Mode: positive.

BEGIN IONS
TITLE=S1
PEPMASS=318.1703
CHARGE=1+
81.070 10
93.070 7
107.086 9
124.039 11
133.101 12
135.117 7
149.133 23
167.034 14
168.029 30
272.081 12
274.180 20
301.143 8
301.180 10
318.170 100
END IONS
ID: Ion formula C18H24NO4+; adduct and structure open. Retention 330 s.
Annotated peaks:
- 81.070: C6H9+
- 93.070: C7H9+
- 107.086: C8H11+
- 124.039: C6H6NO2+
- 135.117: C10H15+
- 149.133: C11H17+
- 167.034: C8H7O4+
- 168.029: C7H6NO4+
- 274.180: C17H24NO2+ (loss of CO2)
- 301.143: C18H21O4+ (loss of NH3)
- 318.170: C18H24NO4+ (precursor)

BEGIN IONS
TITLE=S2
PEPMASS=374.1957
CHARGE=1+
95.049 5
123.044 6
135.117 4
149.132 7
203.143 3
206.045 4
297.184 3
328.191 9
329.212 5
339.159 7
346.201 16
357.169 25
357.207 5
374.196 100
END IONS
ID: Tentative composition C21H28NO5+. Retention 333 s.
Annotated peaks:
- 95.049: C6H7O+
- 123.044: C7H7O2+
- 135.117: C10H15+
- 149.132: C11H17+
- 203.143: C14H19O+
- 206.045: C10H8NO4+
- 297.184: C20H25O2+ (loss of CH3NO3)
- 328.191: C20H26NO3+ (loss of CH2O2)
- 339.159: C21H23O4+ (loss of H2O + NH3)
- 346.201: C20H28NO4+ (loss of CO)
- 357.169: C21H25O5+ (loss of NH3)
- 374.196: C21H28NO5+ (precursor)

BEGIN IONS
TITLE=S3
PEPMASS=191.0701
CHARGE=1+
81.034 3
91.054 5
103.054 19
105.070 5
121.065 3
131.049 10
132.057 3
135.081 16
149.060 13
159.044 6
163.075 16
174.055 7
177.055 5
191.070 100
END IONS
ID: Ion formula C11H11O3+; adduct and structure open. Retention 318 s.
Annotated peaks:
- 81.034: C5H5O+
- 91.054: C7H7+
- 103.054: C8H7+ (loss of C3H4O3)
- 105.070: C8H9+ (loss of C3H2O3)
- 121.065: C8H9O+ (loss of C3H2O2)
- 131.049: C9H7O+ (loss of C2H4O2)
- 132.057: C9H8O+•
- 135.081: C9H11O+ (loss of C2O2)
- 149.060: C9H9O2+ (loss of C2H2O)
- 159.044: C10H7O2+ (loss of CH4O)
- 163.075: C10H11O2+ (loss of CO)
- 177.055: C10H9O3+ (loss of CH2)
- 191.070: C11H11O3+ (precursor)

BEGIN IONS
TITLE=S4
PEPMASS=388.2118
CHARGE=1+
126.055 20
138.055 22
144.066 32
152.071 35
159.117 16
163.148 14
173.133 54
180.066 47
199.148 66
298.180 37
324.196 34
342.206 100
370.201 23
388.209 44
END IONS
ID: Ion formula C22H30NO5+; adduct and structure open. Retention 327 s.
Annotated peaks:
- 126.055: C6H8NO2+
- 138.055: C7H8NO2+
- 144.066: C6H10NO3+
- 152.071: C8H10NO2+
- 159.117: C12H15+
- 163.148: C12H19+
- 173.133: C13H17+
- 180.066: C9H10NO3+
- 199.148: C15H19+
- 298.180: C19H24NO2+ (loss of C3H6O3)
- 324.196: C21H26NO2+ (loss of CH2O2 + H2O)
- 342.206: C21H28NO3+ (loss of CH2O2)
- 370.201: C22H28NO4+ (loss of H2O)
- 388.209: C22H30NO5+ (precursor)

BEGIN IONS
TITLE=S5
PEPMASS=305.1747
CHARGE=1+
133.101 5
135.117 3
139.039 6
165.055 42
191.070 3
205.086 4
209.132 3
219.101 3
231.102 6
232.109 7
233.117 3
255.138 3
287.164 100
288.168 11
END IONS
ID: C18H25O4+; most likely C18H24O4 as [M+H]+. No structure assigned. Retention 329 s.
Candidates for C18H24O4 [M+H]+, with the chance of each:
- solanapyrone E, COc1cc(C2C(C)C=CC3CCCCC32)oc(=O)c1CO 0.06
- prosolanapyrone II, CC=CC=CCCCCC=Cc1cc(OC)c(CO)c(=O)o1 0.06
- other 0.88
Annotated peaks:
- 139.039: C7H7O3+
- 165.055: C9H9O3+
- 205.086: C12H13O3+
- 231.102: C14H15O3+ (loss of C4H10O)
- 287.164: C18H23O3+ (loss of H2O)

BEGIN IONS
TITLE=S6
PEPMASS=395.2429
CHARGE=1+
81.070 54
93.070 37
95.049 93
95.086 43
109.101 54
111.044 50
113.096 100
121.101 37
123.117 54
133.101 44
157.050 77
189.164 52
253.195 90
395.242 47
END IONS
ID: Ion formula C22H35O6+; adduct and structure open. Retention 341 s.
Annotated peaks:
- 81.070: C6H9+
- 93.070: C7H9+
- 95.049: C6H7O+
- 95.086: C7H11+
- 109.101: C8H13+
- 111.044: C6H7O2+
- 113.096: C7H13O+
- 123.117: C9H15+
- 157.050: C7H9O4+
- 189.164: C14H21+
- 253.195: C19H25+
- 395.242: C22H35O6+ (precursor)

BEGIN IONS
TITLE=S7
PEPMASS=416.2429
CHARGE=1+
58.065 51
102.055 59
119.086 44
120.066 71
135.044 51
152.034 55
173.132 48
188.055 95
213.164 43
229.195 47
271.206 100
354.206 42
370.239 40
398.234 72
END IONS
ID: Ion formula C24H34NO5+; adduct and structure open. Retention 332 s.
Annotated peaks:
- 58.065: C3H8N+
- 102.055: C4H8NO2+
- 119.086: C9H11+
- 120.066: C4H10NO3+
- 135.044: C8H7O2+
- 152.034: C7H6NO3+
- 173.132: C13H17+
- 188.055: C7H10NO5+
- 213.164: C16H21+
- 229.195: C17H25+
- 271.206: C19H27O+
- 354.206: C22H28NO3+ (loss of C2H6O2)
- 370.239: C23H32NO3+ (loss of CH2O2)

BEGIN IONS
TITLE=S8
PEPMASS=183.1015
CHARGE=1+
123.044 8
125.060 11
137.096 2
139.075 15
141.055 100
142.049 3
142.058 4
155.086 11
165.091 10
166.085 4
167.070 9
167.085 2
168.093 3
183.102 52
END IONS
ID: Level 3: related to the [M+H]+ ion of 2-Methyl-5-(prop-1-en-2-yl)cyclohex-3-enone, C=C(C)C1C=CC(C)C(=O)C1, with +O2 (+31.9898 Da). Formula C10H14O3, [M+H]+. The link is tentative. Retention 321 s.
Annotated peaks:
- 123.044: C7H7O2+ (loss of C3H8O)
- 125.060: C7H9O2+ (loss of C3H6O)
- 139.075: C8H11O2+ (loss of C2H4O)
- 141.055: C7H9O3+ (loss of C3H6)
- 165.091: C10H13O2+ (loss of H2O)
- 183.102: C10H15O3+ (precursor)

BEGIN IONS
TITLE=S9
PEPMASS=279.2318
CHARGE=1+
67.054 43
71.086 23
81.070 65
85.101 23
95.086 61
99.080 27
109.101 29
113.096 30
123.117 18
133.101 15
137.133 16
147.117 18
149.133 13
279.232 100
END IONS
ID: Ion formula C18H31O2+; adduct and structure open. Class: Fatty Acyls. Retention 344 s.
Annotated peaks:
- 67.054: C5H7+
- 71.086: C5H11+
- 81.070: C6H9+
- 85.101: C6H13+
- 95.086: C7H11+
- 99.080: C6H11O+
- 109.101: C8H13+
- 113.096: C7H13O+
- 123.117: C9H15+
- 137.133: C10H17+
- 149.133: C11H17+
- 279.232: C18H31O2+ (precursor)

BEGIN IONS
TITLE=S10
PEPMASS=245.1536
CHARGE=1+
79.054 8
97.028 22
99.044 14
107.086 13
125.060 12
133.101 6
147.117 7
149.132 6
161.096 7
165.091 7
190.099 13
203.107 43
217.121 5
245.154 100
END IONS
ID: Ion formula C16H21O2+; adduct and structure open. Retention 332 s.
Annotated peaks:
- 79.054: C6H7+
- 97.028: C5H5O2+
- 99.044: C5H7O2+
- 107.086: C8H11+
- 125.060: C7H9O2+
- 149.132: C11H17+ (loss of C5H4O2)
- 161.096: C11H13O+ (loss of C5H8O)
- 165.091: C10H13O2+ (loss of C6H8)
- 190.099: C12H14O2+•
- 203.107: C13H15O2+ (loss of C3H6)
- 245.154: C16H21O2+ (precursor)

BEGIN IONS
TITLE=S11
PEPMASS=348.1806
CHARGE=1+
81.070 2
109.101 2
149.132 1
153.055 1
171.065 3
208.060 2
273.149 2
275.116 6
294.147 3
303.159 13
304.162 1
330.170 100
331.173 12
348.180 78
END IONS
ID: C19H26NO5+; most likely C19H25NO5 as [M+H]+. No structure assigned. Retention 348 s.
Annotated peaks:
- 303.159: C18H23O4+ (loss of CH3NO)
- 330.170: C19H24NO4+ (loss of H2O)
- 348.180: C19H26NO5+ (precursor)

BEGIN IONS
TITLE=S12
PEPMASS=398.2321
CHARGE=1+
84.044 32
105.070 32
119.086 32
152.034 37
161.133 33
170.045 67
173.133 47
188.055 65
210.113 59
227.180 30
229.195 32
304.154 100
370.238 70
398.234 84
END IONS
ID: Tentative composition C24H32NO4+. Retention 347 s.
Annotated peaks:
- 84.044: C4H6NO+
- 105.070: C8H9+
- 119.086: C9H11+
- 152.034: C7H6NO3+
- 161.133: C12H17+
- 170.045: C7H8NO4+
- 173.133: C13H17+
- 210.113: C11H16NO3+
- 227.180: C17H23+
- 229.195: C17H25+
- 304.154: C17H22NO4+ (loss of C7H10)
- 370.238: C23H32NO3+ (loss of CO)
- 398.234: C24H32NO4+ (precursor)

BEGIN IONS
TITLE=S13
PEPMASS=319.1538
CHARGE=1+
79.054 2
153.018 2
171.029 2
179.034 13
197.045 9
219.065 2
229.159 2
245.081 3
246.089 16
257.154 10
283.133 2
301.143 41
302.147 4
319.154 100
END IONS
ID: Ion formula C18H23O5+; adduct and structure open. Retention 335 s.
Annotated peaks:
- 79.054: C6H7+
- 153.018: C7H5O4+
- 171.029: C7H7O5+
- 179.034: C9H7O4+
- 197.045: C9H9O5+
- 219.065: C12H11O4+
- 229.159: C16H21O+ (loss of C2H2O4)
- 245.081: C14H13O4+ (loss of C4H10O)
- 246.089: C14H14O4+•
- 257.154: C17H21O2+ (loss of CH2O3)
- 283.133: C18H19O3+ (loss of 2 H2O)
- 301.143: C18H21O4+ (loss of H2O)
- 319.154: C18H23O5+ (precursor)

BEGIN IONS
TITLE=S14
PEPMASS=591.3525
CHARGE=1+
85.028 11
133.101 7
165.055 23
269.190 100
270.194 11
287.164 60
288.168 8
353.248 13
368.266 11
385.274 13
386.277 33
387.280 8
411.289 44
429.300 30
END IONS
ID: C33H51O9+; most likely C33H50O9 as [M+H]+. No structure assigned. Class: Steroids and steroid derivatives. Retention 317 s.
Annotated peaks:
- 85.028: C4H5O2+
- 165.055: C9H9O3+
- 269.190: C19H25O+
- 287.164: C18H23O3+
- 353.248: C24H33O2+
- 385.274: C25H37O3+
- 411.289: C27H39O3+
- 429.300: C27H41O4+

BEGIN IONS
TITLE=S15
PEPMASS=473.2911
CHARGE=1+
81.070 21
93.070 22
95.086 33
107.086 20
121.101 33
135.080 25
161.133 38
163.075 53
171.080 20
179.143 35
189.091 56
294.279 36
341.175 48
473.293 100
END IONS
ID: Ion formula C28H41O6+; adduct and structure open. Retention 341 s.
Candidates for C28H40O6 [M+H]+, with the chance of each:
- Cochlioquinone b, CCC(C)C(=O)C(C)C1=CC(=O)C2=C(OC3(C)CCC4OC(C(C)(C)O)CCC4(C)C3C2)C1=O 0.13
- CC1=CC(C)CCC2OC(C3=C(O)C(=O)C=C4OC(O)(C=C43)C(C)CC(C)C1)C(C)C(O)C2C 0.05
- other 0.82
Annotated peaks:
- 81.070: C6H9+
- 93.070: C7H9+
- 95.086: C7H11+
- 107.086: C8H11+
- 135.080: C9H11O+
- 161.133: C12H17+
- 163.075: C10H11O2+
- 171.080: C12H11O+
- 179.143: C12H19O+
- 189.091: C12H13O2+
- 341.175: C21H25O4+
- 473.293: C28H41O6+ (precursor)

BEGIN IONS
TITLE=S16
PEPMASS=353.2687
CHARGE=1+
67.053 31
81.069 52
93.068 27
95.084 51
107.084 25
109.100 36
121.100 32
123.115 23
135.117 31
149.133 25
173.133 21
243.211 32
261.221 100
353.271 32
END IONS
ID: Lipid MG 18:3 (C21H36O4, [M+H]+); chains and positions are not fixed. Retention 347 s.
Annotated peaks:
- 135.117: C10H15+
- 149.133: C11H17+
- 173.133: C13H17+
- 243.211: C18H27+
- 261.221: C18H29O+ (loss of C3H8O3)
- 353.271: C21H37O4+ (precursor)

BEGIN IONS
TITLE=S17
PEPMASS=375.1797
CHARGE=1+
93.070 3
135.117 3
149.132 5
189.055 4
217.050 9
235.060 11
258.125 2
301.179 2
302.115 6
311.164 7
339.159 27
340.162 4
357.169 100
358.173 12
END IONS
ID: Ion formula C21H27O6+; adduct and structure open. Retention 328 s.
Annotated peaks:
- 149.132: C11H17+
- 217.050: C12H9O4+
- 235.060: C12H11O5+
- 311.164: C20H23O3+ (loss of CH2O2 + H2O)
- 339.159: C21H23O4+ (loss of 2 H2O)
- 357.169: C21H25O5+ (loss of H2O)

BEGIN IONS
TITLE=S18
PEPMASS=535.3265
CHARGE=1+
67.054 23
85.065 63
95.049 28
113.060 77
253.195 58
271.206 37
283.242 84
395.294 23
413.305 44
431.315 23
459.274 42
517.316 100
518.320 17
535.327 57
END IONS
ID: Ion formula C30H47O8+; adduct and structure open. Class: Steroids and steroid derivatives. Retention 325 s.
Annotated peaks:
- 67.054: C5H7+
- 85.065: C5H9O+
- 95.049: C6H7O+
- 113.060: C6H9O2+
- 253.195: C19H25+
- 271.206: C19H27O+
- 283.242: C21H31+
- 395.294: C27H39O2+
- 413.305: C27H41O3+
- 431.315: C27H43O4+
- 459.274: C27H39O6+ (loss of C3H8O2)
- 517.316: C30H45O7+ (loss of H2O)
- 535.327: C30H47O8+ (precursor)

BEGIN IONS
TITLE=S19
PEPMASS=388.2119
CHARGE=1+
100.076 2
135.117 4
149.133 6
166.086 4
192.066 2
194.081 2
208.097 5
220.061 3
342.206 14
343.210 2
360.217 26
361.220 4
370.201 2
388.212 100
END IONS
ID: Ion formula C22H30NO5+; adduct and structure open. Retention 348 s.
Annotated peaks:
- 100.076: C5H10NO+
- 135.117: C10H15+
- 149.133: C11H17+
- 166.086: C9H12NO2+
- 192.066: C10H10NO3+
- 194.081: C10H12NO3+
- 208.097: C11H14NO3+
- 220.061: C11H10NO4+
- 342.206: C21H28NO3+ (loss of CH2O2)
- 360.217: C21H30NO4+ (loss of CO)
- 370.201: C22H28NO4+ (loss of H2O)
- 388.212: C22H30NO5+ (precursor)

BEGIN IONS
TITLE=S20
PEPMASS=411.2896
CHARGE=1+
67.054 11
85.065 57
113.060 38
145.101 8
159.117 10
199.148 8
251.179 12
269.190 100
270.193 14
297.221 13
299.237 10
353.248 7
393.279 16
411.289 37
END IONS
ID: Ion formula C27H39O3+; adduct and structure open. Class: Steroids and steroid derivatives. Retention 345 s.
Annotated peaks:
- 67.054: C5H7+
- 85.065: C5H9O+
- 113.060: C6H9O2+
- 145.101: C11H13+
- 159.117: C12H15+
- 199.148: C15H19+
- 251.179: C19H23+
- 269.190: C19H25O+
- 297.221: C21H29O+
- 299.237: C21H31O+
- 353.248: C24H33O2+ (loss of C3H6O)
- 393.279: C27H37O2+ (loss of H2O)
- 411.289: C27H39O3+ (precursor)

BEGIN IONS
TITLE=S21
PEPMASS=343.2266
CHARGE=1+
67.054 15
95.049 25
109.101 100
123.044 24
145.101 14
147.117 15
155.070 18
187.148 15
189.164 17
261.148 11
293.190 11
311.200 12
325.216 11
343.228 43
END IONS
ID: Ion formula C22H31O3+; adduct and structure open. Class: Prenol lipids. Retention 346 s.
Annotated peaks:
- 67.054: C5H7+
- 95.049: C6H7O+
- 109.101: C8H13+
- 123.044: C7H7O2+
- 145.101: C11H13+
- 155.070: C8H11O3+
- 187.148: C14H19+
- 189.164: C14H21+
- 261.148: C16H21O3+ (loss of C6H10)
- 293.190: C21H25O+ (loss of CH6O2)
- 311.200: C21H27O2+ (loss of CH4O)
- 325.216: C22H29O2+ (loss of H2O)
- 343.228: C22H31O3+ (precursor)

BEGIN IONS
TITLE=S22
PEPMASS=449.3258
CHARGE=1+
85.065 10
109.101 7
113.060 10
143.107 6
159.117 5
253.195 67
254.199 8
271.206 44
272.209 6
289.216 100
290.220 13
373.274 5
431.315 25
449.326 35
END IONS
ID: Ion formula C27H45O5+; adduct and structure open. Class: Steroids and steroid derivatives. Retention 325 s.
Annotated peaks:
- 85.065: C5H9O+
- 109.101: C8H13+
- 113.060: C6H9O2+
- 143.107: C8H15O2+
- 159.117: C12H15+
- 271.206: C19H27O+
- 289.216: C19H29O2+
- 373.274: C24H37O3+ (loss of C3H8O2)
- 431.315: C27H43O4+ (loss of H2O)
- 449.326: C27H45O5+ (precursor)

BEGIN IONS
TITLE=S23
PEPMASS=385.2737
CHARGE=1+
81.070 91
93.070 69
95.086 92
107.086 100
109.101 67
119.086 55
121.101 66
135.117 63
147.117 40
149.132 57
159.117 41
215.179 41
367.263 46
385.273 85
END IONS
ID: Level 2: terpestacin | C25H38O4 | [M+H-H2O]+ | CC1=CCC2(C)C(=O)C(O)=C(C(C)CO)C2CC=C(C)C(O)CCC(C)=CCC1. (Organooxygen compounds). Retention 333 s.
Annotated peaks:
- 81.070: C6H9+
- 93.070: C7H9+
- 95.086: C7H11+
- 107.086: C8H11+
- 109.101: C8H13+
- 119.086: C9H11+
- 135.117: C10H15+
- 149.132: C11H17+
- 159.117: C12H15+
- 215.179: C16H23+
- 367.263: C25H35O2+ (loss of H2O)
- 385.273: C25H37O3+ (precursor)

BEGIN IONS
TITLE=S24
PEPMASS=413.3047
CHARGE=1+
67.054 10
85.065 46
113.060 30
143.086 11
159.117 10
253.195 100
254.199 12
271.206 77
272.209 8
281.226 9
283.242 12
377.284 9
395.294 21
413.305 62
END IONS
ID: Ion formula C27H41O3+; adduct and structure open. Class: Steroids and steroid derivatives. Retention 341 s.
Annotated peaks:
- 67.054: C5H7+
- 85.065: C5H9O+
- 113.060: C6H9O2+
- 143.086: C11H11+
- 159.117: C12H15+
- 253.195: C19H25+
- 271.206: C19H27O+
- 281.226: C21H29+
- 283.242: C21H31+
- 377.284: C27H37O+ (loss of 2 H2O)
- 395.294: C27H39O2+ (loss of H2O)
- 413.305: C27H41O3+ (precursor)

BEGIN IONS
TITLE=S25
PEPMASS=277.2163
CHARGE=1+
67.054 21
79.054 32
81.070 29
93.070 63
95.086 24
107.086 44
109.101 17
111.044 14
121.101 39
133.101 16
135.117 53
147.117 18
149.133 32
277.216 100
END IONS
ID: Ion formula C18H29O2+; adduct and structure open. Retention 355 s.
Annotated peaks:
- 67.054: C5H7+
- 79.054: C6H7+
- 81.070: C6H9+
- 93.070: C7H9+
- 95.086: C7H11+
- 107.086: C8H11+
- 109.101: C8H13+
- 111.044: C6H7O2+
- 135.117: C10H15+
- 149.133: C11H17+
- 277.216: C18H29O2+ (precursor)

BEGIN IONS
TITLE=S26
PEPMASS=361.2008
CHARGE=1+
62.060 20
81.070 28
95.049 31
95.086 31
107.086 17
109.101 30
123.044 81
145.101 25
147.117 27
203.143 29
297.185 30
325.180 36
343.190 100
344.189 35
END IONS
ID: Ion formula C21H29O5+; adduct and structure open. Class: Prenol lipids. Retention 328 s.
Annotated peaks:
- 81.070: C6H9+
- 95.049: C6H7O+
- 95.086: C7H11+
- 107.086: C8H11+
- 109.101: C8H13+
- 123.044: C7H7O2+
- 145.101: C11H13+
- 203.143: C14H19O+
- 297.185: C20H25O2+ (loss of CH2O2 + H2O)
- 325.180: C21H25O3+ (loss of 2 H2O)
- 343.190: C21H27O4+ (loss of H2O)

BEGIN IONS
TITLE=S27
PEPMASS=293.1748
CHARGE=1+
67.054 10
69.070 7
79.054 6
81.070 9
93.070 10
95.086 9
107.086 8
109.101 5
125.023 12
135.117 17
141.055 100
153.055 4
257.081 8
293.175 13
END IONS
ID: Ion formula C17H25O4+; adduct and structure open. Retention 317 s.
Annotated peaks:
- 67.054: C5H7+
- 69.070: C5H9+
- 79.054: C6H7+
- 81.070: C6H9+
- 93.070: C7H9+
- 95.086: C7H11+
- 107.086: C8H11+
- 109.101: C8H13+
- 125.023: C6H5O3+
- 135.117: C10H15+
- 141.055: C7H9O3+
- 153.055: C8H9O3+
- 293.175: C17H25O4+ (precursor)

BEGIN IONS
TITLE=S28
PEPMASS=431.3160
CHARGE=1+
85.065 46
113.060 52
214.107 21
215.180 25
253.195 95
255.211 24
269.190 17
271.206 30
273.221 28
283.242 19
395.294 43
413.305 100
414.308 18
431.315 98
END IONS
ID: Tentative composition C27H43O4+. Class: Steroids and steroid derivatives. Retention 341 s.
Annotated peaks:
- 85.065: C5H9O+
- 113.060: C6H9O2+
- 215.180: C16H23+
- 253.195: C19H25+
- 255.211: C19H27+
- 269.190: C19H25O+
- 271.206: C19H27O+
- 273.221: C19H29O+
- 283.242: C21H31+
- 395.294: C27H39O2+ (loss of 2 H2O)
- 413.305: C27H41O3+ (loss of H2O)
- 431.315: C27H43O4+ (precursor)

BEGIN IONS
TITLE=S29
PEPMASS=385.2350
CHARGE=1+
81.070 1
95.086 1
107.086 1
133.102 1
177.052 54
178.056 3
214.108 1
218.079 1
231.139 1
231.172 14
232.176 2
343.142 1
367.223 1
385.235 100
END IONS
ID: C22H34NaO4+; most likely C22H34O4 as [M+Na]+. No structure assigned. Class: Prenol lipids. Retention 351 s.
Candidates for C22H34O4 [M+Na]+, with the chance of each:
- Bicycloalternarene 5, COC1CCC(=O)C(CC2C(C(C)=CCC=C(C)C)CCC2(C)O)=C1O 0.07
- Tricycloalternarene 11b, COC1CCC2=C(CC3C(C(C)CCCC(C)CO)=CCC3(C)O2)C1=O 0.05
- Tricycloalternarene 11a, COC1CCC(=O)C2=C1OC1(C)CC=C(C(C)CCCC(C)CO)C1C2 0.03
- other 0.85
Annotated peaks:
- 177.052: C8H10NaO3+
- 231.172: C14H24NaO+
- 385.235: C22H34NaO4+ (precursor)

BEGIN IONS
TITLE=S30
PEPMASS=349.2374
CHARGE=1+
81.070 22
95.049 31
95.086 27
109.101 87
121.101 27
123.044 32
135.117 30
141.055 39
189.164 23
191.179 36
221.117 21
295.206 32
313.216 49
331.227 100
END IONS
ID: Ion formula C21H33O4+; adduct and structure open. Class: Prenol lipids. Retention 354 s.
Annotated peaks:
- 81.070: C6H9+
- 95.049: C6H7O+
- 95.086: C7H11+
- 109.101: C8H13+
- 123.044: C7H7O2+
- 135.117: C10H15+
- 141.055: C7H9O3+
- 189.164: C14H21+
- 191.179: C14H23+
- 221.117: C13H17O3+
- 295.206: C21H27O+ (loss of 3 H2O)
- 313.216: C21H29O2+ (loss of 2 H2O)
- 331.227: C21H31O3+ (loss of H2O)

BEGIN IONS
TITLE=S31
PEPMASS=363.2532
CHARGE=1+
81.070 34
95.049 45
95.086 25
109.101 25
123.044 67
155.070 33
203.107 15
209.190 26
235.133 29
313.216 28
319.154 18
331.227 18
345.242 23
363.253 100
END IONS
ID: Ion formula C22H35O4+; adduct and structure open. Class: Prenol lipids. Retention 350 s.
Annotated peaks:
- 81.070: C6H9+
- 95.049: C6H7O+
- 95.086: C7H11+
- 109.101: C8H13+
- 123.044: C7H7O2+
- 155.070: C8H11O3+
- 203.107: C13H15O2+
- 209.190: C14H25O+
- 235.133: C14H19O3+
- 313.216: C21H29O2+ (loss of CH6O2)
- 331.227: C21H31O3+ (loss of CH4O)
- 345.242: C22H33O3+ (loss of H2O)
- 363.253: C22H35O4+ (precursor)

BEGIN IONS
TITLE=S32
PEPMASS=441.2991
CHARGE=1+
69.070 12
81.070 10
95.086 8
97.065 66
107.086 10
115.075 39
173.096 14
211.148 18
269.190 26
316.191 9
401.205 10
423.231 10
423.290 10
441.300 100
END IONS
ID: Ion formula C28H41O4+; adduct and structure open. Retention 322 s.
Annotated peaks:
- 69.070: C5H9+
- 81.070: C6H9+
- 95.086: C7H11+
- 97.065: C6H9O+
- 107.086: C8H11+
- 115.075: C6H11O2+
- 173.096: C12H13O+
- 211.148: C16H19+
- 269.190: C19H25O+
- 423.290: C28H39O3+ (loss of H2O)
- 441.300: C28H41O4+ (precursor)

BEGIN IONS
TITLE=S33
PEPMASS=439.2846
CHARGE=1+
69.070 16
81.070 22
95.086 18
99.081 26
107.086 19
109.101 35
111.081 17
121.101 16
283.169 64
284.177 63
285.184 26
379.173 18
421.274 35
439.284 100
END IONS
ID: Ion formula C28H39O4+; adduct and structure open. Retention 352 s.
Annotated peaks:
- 69.070: C5H9+
- 81.070: C6H9+
- 95.086: C7H11+
- 99.081: C6H11O+
- 107.086: C8H11+
- 109.101: C8H13+
- 111.081: C7H11O+
- 283.169: C19H23O2+
- 284.177: C19H24O2+•
- 421.274: C28H37O3+ (loss of H2O)
- 439.284: C28H39O4+ (precursor)

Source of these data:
Sample origin: Alternaria
Instrument: Q Exactive
Study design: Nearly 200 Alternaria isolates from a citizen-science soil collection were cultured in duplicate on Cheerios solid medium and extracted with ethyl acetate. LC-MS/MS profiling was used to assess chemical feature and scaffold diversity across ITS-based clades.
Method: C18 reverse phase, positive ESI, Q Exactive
Extract: ethyl acetate
Material: fungal culture extract
Time: 3 weeks
Data set: Chemical and Genetic Fungal Diversity
